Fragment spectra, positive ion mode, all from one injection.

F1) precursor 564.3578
87.0435 / 250 "C4H7O2+" | 89.0592 / 999 "C4H9O2+" | 133.0856 / 915 "C6H13O3+" | 133.1363 / 41 | 135.0920 / 178 |
177.1116 / 413 "C8H17O4+" | 353.2136 / 476 | 424.1763 / 411 | 428.8162 / 82 | 432.2264 / 89 |
467.3153 / 102 | 518.6802 / 83 | 547.3317 / 274 "C24H51O13+ loss of NH3" | 564.3583 / 322 "C24H54NO13+ precursor"
Result: [M+NH4]+ of C24H50O13: dodecaethylene glycol, OCCOCCOCCOCCOCCOCCOCCOCCOCCOCCOCCOCCO, or an isomer much like it. RT = 2.6 min.
Possible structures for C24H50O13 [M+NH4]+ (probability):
46% dodecaethylene glycol, OCCOCCOCCOCCOCCOCCOCCOCCOCCOCCOCCOCCO
54% other

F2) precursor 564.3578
89.0590 / 521 "C4H9O2+" | 133.0854 / 629 "C6H13O3+" | 177.1110 / 445 | 283.1770 / 399 "C15H25NO4+•" | 362.0005 / 202 |
461.2424 / 215 | 465.6762 / 127 | 483.7090 / 496 | 547.3331 / 999 "C24H51O13+ loss of NH3"
Result: The ion is C24H54NO13+. Class: Organooxygen compounds. RT = 2.8 min

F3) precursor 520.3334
89.0592 / 556 "C4H9O2+" | 133.0851 / 999 "C6H13O3+" | 177.1115 / 202 "C8H17O4+" | 378.8333 / 72 | 503.3007 / 106 |
504.7626 / 92 | 505.3104 / 69
Result: undecaethylene glycol, OCCOCCOCCOCCOCCOCCOCCOCCOCCOCCOCCO; C22H46O12, [M+NH4]+. No standard was run. RT = 2.9 min.
Possible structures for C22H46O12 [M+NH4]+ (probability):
93% undecaethylene glycol, OCCOCCOCCOCCOCCOCCOCCOCCOCCOCCOCCO
7% other

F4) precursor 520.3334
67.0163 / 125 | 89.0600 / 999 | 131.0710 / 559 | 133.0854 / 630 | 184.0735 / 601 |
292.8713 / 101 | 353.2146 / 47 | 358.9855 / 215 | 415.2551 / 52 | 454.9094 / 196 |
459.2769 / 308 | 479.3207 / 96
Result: Unassigned. RT = 3.6 min

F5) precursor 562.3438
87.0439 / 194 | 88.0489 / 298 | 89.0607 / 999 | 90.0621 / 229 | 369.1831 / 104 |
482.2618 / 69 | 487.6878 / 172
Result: Unknown. RT = 3.7 min

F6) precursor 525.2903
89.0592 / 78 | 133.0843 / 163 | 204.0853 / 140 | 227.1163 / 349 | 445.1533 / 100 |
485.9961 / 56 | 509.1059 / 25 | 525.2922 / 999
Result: Unknown. RT = 3.9 min

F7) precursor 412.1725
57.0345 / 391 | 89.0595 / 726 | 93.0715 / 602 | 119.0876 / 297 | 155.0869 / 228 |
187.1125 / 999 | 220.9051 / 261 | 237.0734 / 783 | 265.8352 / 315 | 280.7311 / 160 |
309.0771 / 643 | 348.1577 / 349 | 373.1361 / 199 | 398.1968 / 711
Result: Not annotated. RT = 4.6 min

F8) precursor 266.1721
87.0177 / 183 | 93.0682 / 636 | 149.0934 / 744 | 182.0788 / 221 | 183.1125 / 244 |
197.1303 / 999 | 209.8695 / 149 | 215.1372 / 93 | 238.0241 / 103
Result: Not annotated. RT = 4.9 min

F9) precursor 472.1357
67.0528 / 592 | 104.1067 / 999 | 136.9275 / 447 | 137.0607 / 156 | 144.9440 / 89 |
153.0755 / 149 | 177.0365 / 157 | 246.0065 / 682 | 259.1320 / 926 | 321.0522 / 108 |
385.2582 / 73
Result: No annotation. RT = 5.0 min

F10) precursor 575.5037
55.0535 / 189 "C4H7+" | 57.0682 / 127 | 67.0539 / 999 "C5H7+" | 69.0703 / 914 "C5H9+" | 71.0852 / 996 "C5H11+" |
73.0287 / 500 "C3H5O2+" | 77.0586 / 525 | 81.0697 / 871 "C6H9+" | 83.0855 / 616 "C6H11+" | 87.0432 / 261 "C4H7O2+" |
89.0592 / 146 | 95.0854 / 904 "C7H11+" | 97.0998 / 648 | 103.0398 / 896 "C4H7O3+" | 119.0849 / 88 "C9H11+" |
120.0047 / 399 | 131.0707 / 298 "C6H11O3+" | 146.0319 / 410 | 149.1321 / 193 "C11H17+" | 154.0610 / 406 |
174.0895 / 89 | 333.0933 / 276 | 335.2537 / 375 | 389.8397 / 253 | 457.1879 / 109 |
557.0577 / 309
Result: The ion is C37H67O4+. RT = 5.0 min

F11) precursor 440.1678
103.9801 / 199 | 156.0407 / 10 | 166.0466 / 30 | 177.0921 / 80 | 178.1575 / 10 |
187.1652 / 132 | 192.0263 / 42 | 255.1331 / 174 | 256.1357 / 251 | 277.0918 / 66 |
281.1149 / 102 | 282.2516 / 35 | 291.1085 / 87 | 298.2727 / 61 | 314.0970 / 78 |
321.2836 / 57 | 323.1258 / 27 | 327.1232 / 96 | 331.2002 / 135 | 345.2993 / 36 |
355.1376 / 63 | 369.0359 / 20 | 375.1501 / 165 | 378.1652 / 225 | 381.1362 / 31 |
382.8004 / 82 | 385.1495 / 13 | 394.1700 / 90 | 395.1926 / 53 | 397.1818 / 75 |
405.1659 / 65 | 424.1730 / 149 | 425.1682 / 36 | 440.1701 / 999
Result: Unassigned. RT = 5.3 min

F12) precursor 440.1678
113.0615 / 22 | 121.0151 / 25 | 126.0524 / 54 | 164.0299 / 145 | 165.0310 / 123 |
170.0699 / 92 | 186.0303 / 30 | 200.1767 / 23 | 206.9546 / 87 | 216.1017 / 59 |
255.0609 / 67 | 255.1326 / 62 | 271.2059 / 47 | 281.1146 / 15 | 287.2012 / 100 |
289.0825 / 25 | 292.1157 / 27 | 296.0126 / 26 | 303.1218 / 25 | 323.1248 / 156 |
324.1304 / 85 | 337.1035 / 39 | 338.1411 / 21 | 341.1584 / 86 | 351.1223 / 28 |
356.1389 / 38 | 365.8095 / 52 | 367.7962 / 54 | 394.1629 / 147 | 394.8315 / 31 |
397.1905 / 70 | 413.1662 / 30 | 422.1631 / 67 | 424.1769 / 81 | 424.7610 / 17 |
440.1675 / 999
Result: Unassigned. RT = 5.3 min

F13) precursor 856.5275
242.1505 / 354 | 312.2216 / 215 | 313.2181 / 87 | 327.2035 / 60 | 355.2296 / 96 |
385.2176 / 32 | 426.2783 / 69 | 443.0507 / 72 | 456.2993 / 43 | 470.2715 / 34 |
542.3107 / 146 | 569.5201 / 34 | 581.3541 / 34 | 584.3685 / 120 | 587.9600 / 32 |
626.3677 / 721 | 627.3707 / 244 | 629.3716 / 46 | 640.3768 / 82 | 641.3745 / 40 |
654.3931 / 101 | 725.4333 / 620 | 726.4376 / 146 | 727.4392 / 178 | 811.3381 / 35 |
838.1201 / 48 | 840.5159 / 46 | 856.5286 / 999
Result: Unassigned. RT = 5.3 min

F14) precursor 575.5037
55.0537 / 553 "C4H7+" | 57.0343 / 319 "C3H5O+" | 57.0694 / 181 "C4H9+" | 67.0527 / 242 | 68.0599 / 54 |
69.0703 / 353 "C5H9+" | 71.0854 / 999 "C5H11+" | 73.0279 / 105 "C3H5O2+" | 83.0832 / 160 | 85.1002 / 177 |
88.9971 / 135 | 89.0594 / 451 | 95.0852 / 139 "C7H11+" | 97.0653 / 270 "C6H9O+" | 105.0682 / 85 |
119.0852 / 51 "C9H11+" | 164.9162 / 125 | 189.0430 / 266 | 226.1308 / 49 | 253.0668 / 131 |
315.1096 / 165 | 367.0161 / 70 | 367.1369 / 220
Result: The ion is C37H67O4+. RT = 5.4 min

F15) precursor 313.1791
57.0343 / 218 "C3H5O+" | 67.0551 / 86 "C5H7+" | 69.0703 / 315 "C5H9+" | 77.0395 / 110 "C6H5+" | 78.0447 / 318 |
79.0546 / 391 "C6H7+" | 81.0688 / 141 | 91.0549 / 999 "C7H7+" | 103.0540 / 190 "C8H7+" | 105.0706 / 646 "C8H9+" |
115.0552 / 591 | 116.0623 / 363 "C9H8+•" | 117.0689 / 182 "C9H9+ loss of C11H16O3" | 120.9266 / 183 | 128.0622 / 200 "C10H8+•" |
129.0702 / 243 "C10H9+ loss of C10H16O3" | 131.0834 / 103 | 141.0697 / 301 "C11H9+ loss of C9H16O3" | 151.0563 / 134 | 153.0660 / 192 |
154.0772 / 83 | 156.0877 / 302 | 157.0641 / 187 "C11H9O+ loss of C9H16O2" | 165.0694 / 235 "C13H9+ loss of C7H16O3" | 170.0727 / 135 "C12H10O+•" |
181.0634 / 78 | 183.0805 / 87 "C13H11O+ loss of C7H14O2" | 186.0918 / 154 | 192.0943 / 134 | 198.0639 / 250 |
199.1110 / 199 "C14H15O+ loss of C6H10O2" | 200.1093 / 188 | 201.1233 / 87 | 205.0995 / 136 | 250.8151 / 157 |
300.1579 / 97
Result: The ion is C20H25O3+. RT = 5.4 min

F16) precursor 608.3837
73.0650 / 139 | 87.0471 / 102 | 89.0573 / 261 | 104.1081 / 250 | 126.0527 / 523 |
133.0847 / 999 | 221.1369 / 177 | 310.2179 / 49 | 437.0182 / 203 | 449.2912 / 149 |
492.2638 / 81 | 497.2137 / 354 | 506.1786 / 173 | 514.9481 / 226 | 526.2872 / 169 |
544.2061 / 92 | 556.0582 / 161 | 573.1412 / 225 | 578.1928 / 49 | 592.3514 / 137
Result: No annotation. RT = 5.5 min

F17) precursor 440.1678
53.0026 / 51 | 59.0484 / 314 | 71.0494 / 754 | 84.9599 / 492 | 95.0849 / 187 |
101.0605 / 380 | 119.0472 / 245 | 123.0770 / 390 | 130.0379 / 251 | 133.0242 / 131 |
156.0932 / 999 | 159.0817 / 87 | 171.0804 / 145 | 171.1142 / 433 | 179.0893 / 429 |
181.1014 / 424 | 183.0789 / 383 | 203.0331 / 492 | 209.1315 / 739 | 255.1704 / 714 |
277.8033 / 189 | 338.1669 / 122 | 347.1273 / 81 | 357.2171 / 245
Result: No annotation. RT = 5.6 min

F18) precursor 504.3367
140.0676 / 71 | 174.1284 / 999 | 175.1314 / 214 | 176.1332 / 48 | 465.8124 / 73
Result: No confident match or formula. RT = 5.6 min

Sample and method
Organism: Tolypocladium inflatum
Acquired on: 6545 Q-TOF LC/MS
Preparation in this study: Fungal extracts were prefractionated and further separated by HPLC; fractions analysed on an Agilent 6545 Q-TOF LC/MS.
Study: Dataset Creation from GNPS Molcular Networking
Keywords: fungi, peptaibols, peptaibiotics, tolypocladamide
